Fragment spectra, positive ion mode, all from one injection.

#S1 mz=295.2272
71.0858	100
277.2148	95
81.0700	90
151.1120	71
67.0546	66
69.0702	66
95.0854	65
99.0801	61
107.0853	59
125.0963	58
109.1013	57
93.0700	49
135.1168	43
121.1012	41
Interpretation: [M+H]+ of FA 18:3;O, C18H30O3; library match, given at the level the spectrum supports. It comes off at 199 s.
Annotated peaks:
m/z 277.2148 C18H29O2+ loss of H2O
m/z 151.1120 C10H15O+
m/z 135.1168 C10H15+
m/z 125.0963 C8H13O+
m/z 121.1012 C9H13+
m/z 109.1013 C8H13+
m/z 107.0853 C8H11+
m/z 99.0801 C6H11O+
m/z 95.0854 C7H11+
m/z 93.0700 C7H9+
m/z 81.0700 C6H9+
m/z 71.0858 C5H11+
m/z 69.0702 C5H9+
m/z 67.0546 C5H7+

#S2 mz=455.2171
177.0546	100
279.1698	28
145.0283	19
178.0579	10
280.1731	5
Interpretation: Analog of Diferuloyl putrescine (COc1cc(C=CC(=O)NCCCCNC(=O)C=Cc2ccc(O)c(OC)c2)ccc1O); mass difference +14.0157, +CH2. Formula C25H30N2O6, [M+H]+. Reads as one more CH2 (methylated form or homolog). Treat the relationship as a lead only. It comes off at 200 s.
Annotated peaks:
m/z 279.1698 C15H23N2O3+
m/z 177.0546 C10H9O3+
m/z 145.0283 C9H5O2+

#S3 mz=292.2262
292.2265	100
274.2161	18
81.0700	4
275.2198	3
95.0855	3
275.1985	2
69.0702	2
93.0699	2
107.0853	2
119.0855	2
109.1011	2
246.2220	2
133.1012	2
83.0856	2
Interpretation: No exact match. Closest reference: FA 18:2;O3 ([M+H-2H2O]+ 293.2111), shifted by -0.9840 (+HN -O). Ion formula C18H30NO2+. Most simply O replaced by NH (such as acid to amide), position undetermined. The link is tentative. It comes off at 201 s.
Annotated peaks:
m/z 292.2265 C18H30NO2+ precursor
m/z 274.2161 C18H28NO+ loss of H2O
m/z 246.2220 C17H28N+ loss of CH2O2
m/z 133.1012 C10H13+
m/z 119.0855 C9H11+
m/z 109.1011 C8H13+
m/z 107.0853 C8H11+
m/z 95.0855 C7H11+
m/z 93.0699 C7H9+
m/z 83.0856 C6H11+
m/z 81.0700 C6H9+
m/z 69.0702 C5H9+

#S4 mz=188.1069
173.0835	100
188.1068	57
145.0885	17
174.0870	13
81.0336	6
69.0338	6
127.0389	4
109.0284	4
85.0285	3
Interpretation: Ion formula C12H14NO+; adduct and structure open. (p = 0.99). It comes off at 201 s.
Annotated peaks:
m/z 188.1068 C12H14NO+ precursor
m/z 173.0835 C11H11NO+•
m/z 145.0885 C10H11N+•
m/z 81.0336 C5H5O+
m/z 69.0338 C4H5O+

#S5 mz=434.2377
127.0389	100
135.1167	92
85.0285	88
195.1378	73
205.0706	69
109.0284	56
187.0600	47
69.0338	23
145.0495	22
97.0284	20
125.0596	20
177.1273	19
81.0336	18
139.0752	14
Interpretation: Likely formula C20H32O9 ([M+NH4]+, ion C20H36NO9+). (p = 1.00). It comes off at 202 s.
Annotated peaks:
m/z 205.0706 C8H13O6+
m/z 195.1378 C12H19O2+
m/z 187.0600 C8H11O5+
m/z 177.1273 C12H17O+
m/z 145.0495 C6H9O4+
m/z 139.0752 C8H11O2+
m/z 135.1167 C10H15+
m/z 127.0389 C6H7O3+
m/z 125.0596 C7H9O2+
m/z 109.0284 C6H5O2+
m/z 97.0284 C5H5O2+
m/z 85.0285 C4H5O2+
m/z 81.0336 C5H5O+
m/z 69.0338 C4H5O+

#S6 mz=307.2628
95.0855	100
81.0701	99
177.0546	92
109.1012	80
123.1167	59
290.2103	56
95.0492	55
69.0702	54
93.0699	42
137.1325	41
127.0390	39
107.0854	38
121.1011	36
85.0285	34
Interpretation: Ion formula C20H35O2+; adduct and structure open. (p = 1.00). It comes off at 202 s.
Ranked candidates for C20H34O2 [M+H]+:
0.07 C=CC(C)(CCC=C(C)C)OC(O)C=C(C)CCC=C(C)C
0.04 CC(C)=CCCC(C)=CCOCC(C)=CCCC(C)=CCO
0.89 none of these
Annotated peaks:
m/z 137.1325 C10H17+
m/z 123.1167 C9H15+
m/z 121.1011 C9H13+
m/z 109.1012 C8H13+
m/z 107.0854 C8H11+
m/z 95.0855 C7H11+
m/z 95.0492 C6H7O+
m/z 93.0699 C7H9+
m/z 85.0285 C4H5O2+
m/z 81.0701 C6H9+
m/z 69.0702 C5H9+

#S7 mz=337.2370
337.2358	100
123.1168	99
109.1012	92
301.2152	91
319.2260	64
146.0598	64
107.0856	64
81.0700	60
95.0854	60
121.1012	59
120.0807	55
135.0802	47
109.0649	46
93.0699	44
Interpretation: The ion is best explained as C20H33O4+. It comes off at 205 s.
Annotated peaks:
m/z 337.2358 C20H33O4+ precursor
m/z 319.2260 C20H31O3+ loss of H2O
m/z 301.2152 C20H29O2+ loss of 2 H2O
m/z 135.0802 C9H11O+
m/z 123.1168 C9H15+
m/z 121.1012 C9H13+
m/z 109.1012 C8H13+
m/z 109.0649 C7H9O+
m/z 107.0856 C8H11+
m/z 95.0854 C7H11+
m/z 93.0699 C7H9+
m/z 81.0700 C6H9+

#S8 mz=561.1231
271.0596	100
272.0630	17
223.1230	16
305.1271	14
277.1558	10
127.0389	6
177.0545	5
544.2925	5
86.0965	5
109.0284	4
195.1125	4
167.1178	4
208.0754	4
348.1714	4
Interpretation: Likely formula C26H24O14 ([M+H]+, ion C26H25O14+). (p = 0.95). It comes off at 206 s.
Ranked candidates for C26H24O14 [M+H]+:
0.06 CC(=O)OC1C(Oc2cc(O)c3c(=O)c(-c4ccc(O)cc4)coc3c2)OC(COC(=O)CC(=O)O)C(O)C1O (in silico)
0.06 CC(=O)OC1C(O)C(COC(=O)CC(=O)O)OC(Oc2cc(O)c3c(=O)c(-c4ccc(O)cc4)coc3c2)C1O (in silico)
0.88 none of these
Annotated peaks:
m/z 271.0596 C15H11O5+
m/z 177.0545 C10H9O3+
m/z 127.0389 C6H7O3+

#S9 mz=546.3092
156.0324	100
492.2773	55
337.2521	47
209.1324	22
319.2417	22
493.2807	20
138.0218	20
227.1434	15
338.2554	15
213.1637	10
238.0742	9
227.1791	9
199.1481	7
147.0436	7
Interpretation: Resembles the [M+H]+ spectrum of Cys-CA (CC(CCC(=O)NC(CS)C(=O)O)C1CCC2C3C(O)CC4CC(O)CCC4(C)C3CC(O)C12C, m/z 512.3040); the precursor differs by +H2O2. That gives C27H47NO8S ([M+H]+). Probably two hydroxyls across a double bond; the site is not known. The link is tentative. It comes off at 207 s.
Annotated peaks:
m/z 492.2773 C27H42NO5S+ loss of 3 H2O
m/z 337.2521 C24H33O+
m/z 319.2417 C24H31+
m/z 238.0742 C8H16NO5S+
m/z 227.1791 C17H23+
m/z 227.1434 C16H19O+
m/z 213.1637 C16H21+
m/z 209.1324 C16H17+
m/z 199.1481 C15H19+
m/z 156.0324 C3H10NO4S+

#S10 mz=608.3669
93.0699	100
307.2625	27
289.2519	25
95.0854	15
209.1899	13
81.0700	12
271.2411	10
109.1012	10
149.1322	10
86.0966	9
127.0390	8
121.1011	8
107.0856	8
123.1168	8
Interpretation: Likely formula C29H50O12 ([M+NH4]+, ion C29H54NO12+). (p = 0.94). It comes off at 207 s.
Annotated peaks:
m/z 307.2625 C20H35O2+
m/z 289.2519 C20H33O+
m/z 271.2411 C20H31+
m/z 209.1899 C14H25O+
m/z 149.1322 C11H17+
m/z 127.0390 C6H7O3+
m/z 123.1168 C9H15+
m/z 121.1011 C9H13+
m/z 109.1012 C8H13+
m/z 107.0856 C8H11+
m/z 95.0854 C7H11+
m/z 93.0699 C7H9+
m/z 81.0700 C6H9+

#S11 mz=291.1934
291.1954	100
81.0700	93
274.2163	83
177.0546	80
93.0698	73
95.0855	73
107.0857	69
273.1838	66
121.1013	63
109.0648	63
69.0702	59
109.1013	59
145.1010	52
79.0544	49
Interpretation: Ion formula C18H27O3+; adduct and structure open. (p = 1.00). It comes off at 209 s.
Annotated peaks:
m/z 291.1954 C18H27O3+ precursor
m/z 273.1838 C18H25O2+ loss of H2O
m/z 177.0546 C10H9O3+
m/z 145.1010 C11H13+
m/z 121.1013 C9H13+
m/z 109.1013 C8H13+
m/z 109.0648 C7H9O+
m/z 107.0857 C8H11+
m/z 95.0855 C7H11+
m/z 93.0698 C7H9+
m/z 81.0700 C6H9+
m/z 79.0544 C6H7+
m/z 69.0702 C5H9+

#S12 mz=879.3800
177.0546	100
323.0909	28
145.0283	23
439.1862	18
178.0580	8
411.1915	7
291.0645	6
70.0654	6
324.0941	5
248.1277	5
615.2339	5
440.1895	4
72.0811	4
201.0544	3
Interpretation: Not annotated. It comes off at 210 s.

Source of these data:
Source: Mus musculus
Instrument: Q Exactive
Preparation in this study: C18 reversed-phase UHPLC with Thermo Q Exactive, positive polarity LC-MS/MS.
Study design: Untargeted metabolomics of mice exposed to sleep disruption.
Treatment: sleep disruption (group not specified)
Method: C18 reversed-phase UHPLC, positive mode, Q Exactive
Strain: C57BL/6N
Dataset: ONR MouseStudy
Tags: Sleep disruption
